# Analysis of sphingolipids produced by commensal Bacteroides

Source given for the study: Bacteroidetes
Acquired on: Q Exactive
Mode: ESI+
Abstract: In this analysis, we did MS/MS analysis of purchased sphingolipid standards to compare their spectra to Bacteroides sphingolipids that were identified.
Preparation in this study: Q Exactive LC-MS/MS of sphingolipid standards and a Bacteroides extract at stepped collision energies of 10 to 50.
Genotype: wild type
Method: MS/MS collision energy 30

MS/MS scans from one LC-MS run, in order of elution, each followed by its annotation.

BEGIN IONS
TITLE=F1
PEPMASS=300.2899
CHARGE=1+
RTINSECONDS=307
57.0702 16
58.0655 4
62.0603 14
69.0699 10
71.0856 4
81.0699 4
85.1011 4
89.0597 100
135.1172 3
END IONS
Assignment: Ion C18H38NO2+, likely [M+H]+ of C18H37NO2; structure open.
Ranked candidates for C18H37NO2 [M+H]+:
  Palmitoylethanolamide, CCCCCCCCCCCCCCCC(=O)NCCO (25%)
  none of these (75%)
Annotated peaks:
  m/z 81.0699 C6H9+
  m/z 69.0699 C5H9+
  m/z 62.0603 C2H8NO+
  m/z 57.0702 C4H9+

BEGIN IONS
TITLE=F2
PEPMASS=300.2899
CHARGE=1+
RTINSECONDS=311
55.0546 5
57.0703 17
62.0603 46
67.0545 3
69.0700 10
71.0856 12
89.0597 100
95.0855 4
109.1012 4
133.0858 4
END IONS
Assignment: Fragments are those of a N-acylethanolamine. Mass fits NAE 16:0, C18H37NO2, as [M+H]+.
Annotated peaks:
  m/z 71.0856 C5H11+
  m/z 69.0700 C5H9+
  m/z 62.0603 C2H8NO+
  m/z 57.0703 C4H9+
  m/z 55.0546 C4H7+

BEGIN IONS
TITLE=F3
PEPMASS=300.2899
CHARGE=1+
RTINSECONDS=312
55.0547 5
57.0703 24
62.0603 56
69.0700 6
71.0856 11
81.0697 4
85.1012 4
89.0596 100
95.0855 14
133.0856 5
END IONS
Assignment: Lipid: NAE 16:0 (C18H37NO2, [M+H]+). Branching and the place of the chain on the backbone are not determined.
Annotated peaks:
  m/z 95.0855 C7H11+
  m/z 85.1012 C6H13+
  m/z 71.0856 C5H11+
  m/z 69.0700 C5H9+
  m/z 62.0603 C2H8NO+
  m/z 57.0703 C4H9+
  m/z 55.0547 C4H7+

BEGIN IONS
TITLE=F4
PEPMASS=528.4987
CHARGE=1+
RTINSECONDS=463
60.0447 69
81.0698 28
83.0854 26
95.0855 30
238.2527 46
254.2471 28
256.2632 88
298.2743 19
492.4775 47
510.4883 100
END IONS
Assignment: Ion C32H66NO4+, likely [M+H]+ of C32H65NO4; structure open. Likely class: Sphingolipids.
Annotated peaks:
  m/z 510.4883 C32H64NO3+
  m/z 492.4775 C32H62NO2+
  m/z 298.2743 C18H36NO2+
  m/z 256.2632 C16H34NO+
  m/z 254.2471 C16H32NO+
  m/z 238.2527 C16H32N+
  m/z 95.0855 C7H11+
  m/z 83.0854 C6H11+
  m/z 81.0698 C6H9+
  m/z 60.0447 C2H6NO+

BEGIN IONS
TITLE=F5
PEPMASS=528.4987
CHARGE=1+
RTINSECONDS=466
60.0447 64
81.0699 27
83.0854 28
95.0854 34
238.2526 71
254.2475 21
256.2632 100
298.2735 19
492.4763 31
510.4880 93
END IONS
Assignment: Ion C32H66NO4+, likely [M+H]+ of C32H65NO4; structure open.
Annotated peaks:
  m/z 510.4880 C32H64NO3+
  m/z 492.4763 C32H62NO2+
  m/z 298.2735 C18H36NO2+
  m/z 256.2632 C16H34NO+
  m/z 254.2475 C16H32NO+
  m/z 238.2526 C16H32N+
  m/z 95.0854 C7H11+
  m/z 83.0854 C6H11+
  m/z 81.0699 C6H9+
  m/z 60.0447 C2H6NO+

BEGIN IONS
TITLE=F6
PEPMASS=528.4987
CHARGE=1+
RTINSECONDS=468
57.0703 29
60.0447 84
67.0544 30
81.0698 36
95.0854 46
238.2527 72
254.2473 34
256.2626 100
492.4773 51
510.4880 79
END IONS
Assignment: Ion C32H66NO4+, likely [M+H]+ of C32H65NO4; structure open. Likely class: Sphingolipids.
Annotated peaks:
  m/z 510.4880 C32H64NO3+
  m/z 492.4773 C32H62NO2+
  m/z 256.2626 C16H34NO+
  m/z 254.2473 C16H32NO+
  m/z 238.2527 C16H32N+
  m/z 95.0854 C7H11+
  m/z 81.0698 C6H9+
  m/z 67.0544 C5H7+
  m/z 60.0447 C2H6NO+
  m/z 57.0703 C4H9+

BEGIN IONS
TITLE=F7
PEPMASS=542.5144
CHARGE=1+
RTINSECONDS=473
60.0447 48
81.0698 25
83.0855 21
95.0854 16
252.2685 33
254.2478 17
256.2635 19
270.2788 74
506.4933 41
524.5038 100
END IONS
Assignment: Ion C33H68NO4+, likely [M+H]+ of C33H67NO4; structure open. Likely class: Sphingolipids.
Annotated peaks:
  m/z 524.5038 C33H66NO3+
  m/z 506.4933 C33H64NO2+
  m/z 270.2788 C17H36NO+
  m/z 256.2635 C16H34NO+
  m/z 254.2478 C16H32NO+
  m/z 252.2685 C17H34N+
  m/z 95.0854 C7H11+
  m/z 83.0855 C6H11+
  m/z 81.0698 C6H9+
  m/z 60.0447 C2H6NO+

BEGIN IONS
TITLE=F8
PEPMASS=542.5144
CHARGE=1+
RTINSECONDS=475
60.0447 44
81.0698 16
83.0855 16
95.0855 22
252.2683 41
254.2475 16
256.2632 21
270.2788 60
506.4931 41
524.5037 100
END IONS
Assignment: Ion C33H68NO4+, likely [M+H]+ of C33H67NO4; structure open. Likely class: Sphingolipids.
Annotated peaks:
  m/z 524.5037 C33H66NO3+
  m/z 506.4931 C33H64NO2+
  m/z 270.2788 C17H36NO+
  m/z 256.2632 C16H34NO+
  m/z 254.2475 C16H32NO+
  m/z 252.2683 C17H34N+
  m/z 95.0855 C7H11+
  m/z 83.0855 C6H11+
  m/z 81.0698 C6H9+
  m/z 60.0447 C2H6NO+

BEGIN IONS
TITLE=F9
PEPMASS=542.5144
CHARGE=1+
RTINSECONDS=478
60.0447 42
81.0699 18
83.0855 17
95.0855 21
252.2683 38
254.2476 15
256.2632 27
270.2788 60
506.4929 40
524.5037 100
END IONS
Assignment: Ion C33H68NO4+, likely [M+H]+ of C33H67NO4; structure open. Likely class: Sphingolipids.
Annotated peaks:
  m/z 524.5037 C33H66NO3+
  m/z 506.4929 C33H64NO2+
  m/z 270.2788 C17H36NO+
  m/z 256.2632 C16H34NO+
  m/z 254.2476 C16H32NO+
  m/z 252.2683 C17H34N+
  m/z 95.0855 C7H11+
  m/z 83.0855 C6H11+
  m/z 81.0699 C6H9+
  m/z 60.0447 C2H6NO+

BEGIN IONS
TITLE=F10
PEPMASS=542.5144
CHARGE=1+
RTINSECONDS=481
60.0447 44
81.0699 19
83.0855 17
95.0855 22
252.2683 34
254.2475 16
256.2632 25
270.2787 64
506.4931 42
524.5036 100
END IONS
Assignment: Ion C33H68NO4+, likely [M+H]+ of C33H67NO4; structure open. Likely class: Sphingolipids.
Annotated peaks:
  m/z 524.5036 C33H66NO3+
  m/z 506.4931 C33H64NO2+
  m/z 270.2787 C17H36NO+
  m/z 256.2632 C16H34NO+
  m/z 254.2475 C16H32NO+
  m/z 252.2683 C17H34N+
  m/z 95.0855 C7H11+
  m/z 83.0855 C6H11+
  m/z 81.0699 C6H9+
  m/z 60.0447 C2H6NO+

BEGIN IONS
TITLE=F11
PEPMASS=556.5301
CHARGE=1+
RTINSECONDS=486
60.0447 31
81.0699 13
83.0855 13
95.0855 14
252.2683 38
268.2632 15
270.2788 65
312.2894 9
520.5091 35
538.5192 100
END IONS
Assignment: Ion C34H70NO4+, likely [M+H]+ of C34H69NO4; structure open. Likely class: Sphingolipids.
Annotated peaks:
  m/z 538.5192 C34H68NO3+
  m/z 520.5091 C34H66NO2+
  m/z 312.2894 C19H38NO2+
  m/z 270.2788 C17H36NO+
  m/z 268.2632 C17H34NO+
  m/z 252.2683 C17H34N+
  m/z 95.0855 C7H11+
  m/z 83.0855 C6H11+
  m/z 81.0699 C6H9+
  m/z 60.0447 C2H6NO+

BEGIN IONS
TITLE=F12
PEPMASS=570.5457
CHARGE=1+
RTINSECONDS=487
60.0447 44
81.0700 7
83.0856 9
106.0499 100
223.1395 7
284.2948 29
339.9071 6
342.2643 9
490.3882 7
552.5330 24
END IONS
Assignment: Ion C35H72NO4+, likely [M+H]+ of C35H71NO4; structure open.
Annotated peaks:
  m/z 552.5330 C35H70NO3+
  m/z 284.2948 C18H38NO+
  m/z 106.0499 C3H8NO3+
  m/z 83.0856 C6H11+
  m/z 81.0700 C6H9+
  m/z 60.0447 C2H6NO+

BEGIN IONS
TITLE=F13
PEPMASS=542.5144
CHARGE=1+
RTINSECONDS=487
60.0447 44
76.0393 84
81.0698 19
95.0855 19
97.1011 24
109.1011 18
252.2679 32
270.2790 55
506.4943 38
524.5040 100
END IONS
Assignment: Ion C33H68NO4+, likely [M+H]+ of C33H67NO4; structure open. Likely class: Sphingolipids.
Annotated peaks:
  m/z 524.5040 C33H66NO3+
  m/z 270.2790 C17H36NO+
  m/z 252.2679 C17H34N+
  m/z 109.1011 C8H13+
  m/z 97.1011 C7H13+
  m/z 95.0855 C7H11+
  m/z 81.0698 C6H9+
  m/z 76.0393 C2H6NO2+
  m/z 60.0447 C2H6NO+

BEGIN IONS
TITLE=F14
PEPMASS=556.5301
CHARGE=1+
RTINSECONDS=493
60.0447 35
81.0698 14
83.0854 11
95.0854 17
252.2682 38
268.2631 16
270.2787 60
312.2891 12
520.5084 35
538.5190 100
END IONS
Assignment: Ion C34H70NO4+, likely [M+H]+ of C34H69NO4; structure open. Likely class: Sphingolipids.
Annotated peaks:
  m/z 538.5190 C34H68NO3+
  m/z 520.5084 C34H66NO2+
  m/z 312.2891 C19H38NO2+
  m/z 270.2787 C17H36NO+
  m/z 268.2631 C17H34NO+
  m/z 252.2682 C17H34N+
  m/z 95.0854 C7H11+
  m/z 83.0854 C6H11+
  m/z 81.0698 C6H9+
  m/z 60.0447 C2H6NO+

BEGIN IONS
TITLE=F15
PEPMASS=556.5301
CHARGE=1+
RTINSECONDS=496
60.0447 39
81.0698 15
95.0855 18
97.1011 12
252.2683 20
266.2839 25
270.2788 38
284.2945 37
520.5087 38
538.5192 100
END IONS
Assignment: Ion C34H70NO4+, likely [M+H]+ of C34H69NO4; structure open. Likely class: Sphingolipids.
Annotated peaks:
  m/z 538.5192 C34H68NO3+
  m/z 520.5087 C34H66NO2+
  m/z 284.2945 C18H38NO+
  m/z 270.2788 C17H36NO+
  m/z 266.2839 C18H36N+
  m/z 252.2683 C17H34N+
  m/z 97.1011 C7H13+
  m/z 95.0855 C7H11+
  m/z 81.0698 C6H9+
  m/z 60.0447 C2H6NO+

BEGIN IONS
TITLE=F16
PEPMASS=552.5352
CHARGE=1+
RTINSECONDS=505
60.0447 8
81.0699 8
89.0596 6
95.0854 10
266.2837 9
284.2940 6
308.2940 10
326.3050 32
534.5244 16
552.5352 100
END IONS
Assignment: The ion is C35H70NO3+.
Annotated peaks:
  m/z 552.5352 C35H70NO3+ (precursor)
  m/z 534.5244 C35H68NO2+
  m/z 326.3050 C20H40NO2+
  m/z 308.2940 C20H38NO+
  m/z 284.2940 C18H38NO+
  m/z 266.2837 C18H36N+
  m/z 95.0854 C7H11+
  m/z 81.0699 C6H9+
  m/z 60.0447 C2H6NO+

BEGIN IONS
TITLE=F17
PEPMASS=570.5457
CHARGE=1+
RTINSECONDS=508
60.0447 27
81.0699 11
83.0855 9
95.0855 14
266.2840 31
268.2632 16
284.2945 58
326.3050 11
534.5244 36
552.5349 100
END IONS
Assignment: Ion C35H72NO4+, likely [M+H]+ of C35H71NO4; structure open.
Annotated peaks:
  m/z 552.5349 C35H70NO3+
  m/z 534.5244 C35H68NO2+
  m/z 326.3050 C20H40NO2+
  m/z 284.2945 C18H38NO+
  m/z 268.2632 C17H34NO+
  m/z 266.2840 C18H36N+
  m/z 95.0855 C7H11+
  m/z 83.0855 C6H11+
  m/z 81.0699 C6H9+
  m/z 60.0447 C2H6NO+

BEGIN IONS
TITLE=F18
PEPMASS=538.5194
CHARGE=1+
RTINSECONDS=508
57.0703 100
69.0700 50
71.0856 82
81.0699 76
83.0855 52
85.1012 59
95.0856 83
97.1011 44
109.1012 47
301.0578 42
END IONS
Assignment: The ion is C34H68NO3+.
Annotated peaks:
  m/z 109.1012 C8H13+
  m/z 97.1011 C7H13+
  m/z 95.0856 C7H11+
  m/z 85.1012 C6H13+
  m/z 83.0855 C6H11+
  m/z 81.0699 C6H9+
  m/z 71.0856 C5H11+
  m/z 69.0700 C5H9+
  m/z 57.0703 C4H9+

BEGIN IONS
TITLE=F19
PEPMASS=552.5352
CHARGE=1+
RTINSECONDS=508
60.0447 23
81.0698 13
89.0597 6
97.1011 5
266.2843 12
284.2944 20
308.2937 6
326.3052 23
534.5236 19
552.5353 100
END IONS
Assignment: The ion is C35H70NO3+.
Annotated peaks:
  m/z 552.5353 C35H70NO3+ (precursor)
  m/z 534.5236 C35H68NO2+
  m/z 326.3052 C20H40NO2+
  m/z 308.2937 C20H38NO+
  m/z 284.2944 C18H38NO+
  m/z 266.2843 C18H36N+
  m/z 97.1011 C7H13+
  m/z 81.0698 C6H9+
  m/z 60.0447 C2H6NO+

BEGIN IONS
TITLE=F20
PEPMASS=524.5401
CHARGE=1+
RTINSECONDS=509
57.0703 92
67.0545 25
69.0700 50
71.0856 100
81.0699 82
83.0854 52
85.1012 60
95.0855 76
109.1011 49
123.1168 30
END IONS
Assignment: The ion is C34H70NO2+.
Annotated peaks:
  m/z 123.1168 C9H15+
  m/z 109.1011 C8H13+
  m/z 95.0855 C7H11+
  m/z 85.1012 C6H13+
  m/z 83.0854 C6H11+
  m/z 81.0699 C6H9+
  m/z 71.0856 C5H11+
  m/z 69.0700 C5H9+
  m/z 67.0545 C5H7+
  m/z 57.0703 C4H9+
